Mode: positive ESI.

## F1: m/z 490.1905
strong (>30%): 264.1220 [C14H18NO4+] 292.1160 310.1268 [C15H20NO6+]
medium (5-30%): 120.0786 132.0776 166.0841 178.0823 244.0906 311.1302 472.1782 [C21H30NO11+ (H2O lost)]
-> Likely formula C21H31NO12 ([M+H]+, ion C21H32NO12+). Class: Carboxylic acids and derivatives. Estimated probability 0.97. Eluted at 0.5 min.
Chance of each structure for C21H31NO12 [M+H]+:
  O=C(O)C(Cc1ccccc1)NCC1(O)OCC(O)C(OC2OC(CO)C(O)C(O)C2O)C1O 24%
  O=C(O)C(Cc1ccccc1)NCC1(O)OC(CO)C(OC2OC(CO)C(O)C(O)C2O)C1O (in silico) 6%
  other 70%

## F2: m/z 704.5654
strong (>30%): 563.5431 [C37H71O3+] 564.5474
medium (5-30%): 85.1000 [C6H13+] 127.1471 [C9H19+] 155.1770 308.2948 [C20H38NO+] 309.3019 339.2887 [C21H39O3+] 565.5500
weak (<5%): 71.0838 [C5H11+]
-> Composition C39H79NO7P+; not identified further. Class: Glycerophospholipids. Estimated probability 0.99. Eluted at 10.4 min.

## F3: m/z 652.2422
strong (>30%): 310.1265 337.1029
medium (5-30%): 166.0861 [C9H12NO2+] 178.0832 244.0949 264.1194 292.1156 311.1318 338.1045 472.1805 [C21H30NO11+]
-> Likely formula C27H41NO17 ([M+H]+, ion C27H42NO17+). Estimated probability 0.96. Eluted at 0.5 min.

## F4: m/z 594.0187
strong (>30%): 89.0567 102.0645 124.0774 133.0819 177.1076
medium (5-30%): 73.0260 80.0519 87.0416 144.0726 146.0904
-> Formula only (level 4): C16H12FN7O15S, [M+H]+. Eluted at 4.4 min.

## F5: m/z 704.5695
strong (>30%): 563.5466 [C37H71O3+] 564.5515
medium (5-30%): 85.0998 [C6H13+] 184.0725 [C5H15NO4P+] 308.2971 [C20H38NO+] 339.2936 565.5547
weak (<5%): 113.1311 [C8H17+] 127.1471 [C9H19+] 340.2947
-> Composition C39H79NO7P+; not identified further. Estimated probability 0.99. Eluted at 9.9 min.

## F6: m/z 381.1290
strong (>30%): 381.1284 [C20H22NaO6+ precursor]
medium (5-30%): 105.0308 [C5H6NaO+] 149.0574 [C7H10NaO2+]
weak (<5%): 106.0365 150.0607 160.9864 178.9999
-> Triethylene glycol dibenzoate, O=C(OCCOCCOCCOC(=O)c1ccccc1)c1ccccc1; C20H22O6, [M+Na]+. No standard was run. Estimated probability 0.91. Eluted at 6.0 min.
Chance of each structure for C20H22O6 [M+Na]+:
  Triethylene glycol dibenzoate, O=C(OCCOCCOCCOC(=O)c1ccccc1)c1ccccc1 91%
  other 9%

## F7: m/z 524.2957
strong (>30%): 339.2884 [C21H39O3+]
medium (5-30%): 83.0836 93.0682 [C7H9+] 97.0987 98.9824 121.1000 [C9H13+] 135.1133 173.0176 340.2888 341.2938
-> Level 3: C24H46NO9P | [M+H]+ | LPS 18:1 or isomer. Eluted at 6.4 min.

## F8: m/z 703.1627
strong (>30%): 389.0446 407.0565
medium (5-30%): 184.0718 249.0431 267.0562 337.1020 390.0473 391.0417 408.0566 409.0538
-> The ion is best explained as C28H32FN2O18+. Eluted at 6.1 min.

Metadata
Source: Homo sapiens
Acquired on: maXis
Preparation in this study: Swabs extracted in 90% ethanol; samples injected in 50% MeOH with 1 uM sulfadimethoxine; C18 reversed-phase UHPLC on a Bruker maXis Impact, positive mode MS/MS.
Run details: material: vaginal swab; method: C18 RP-UHPLC, positive, Bruker maXis Impact; treatment: after probiotic supplement; clinical group: pregnant
Data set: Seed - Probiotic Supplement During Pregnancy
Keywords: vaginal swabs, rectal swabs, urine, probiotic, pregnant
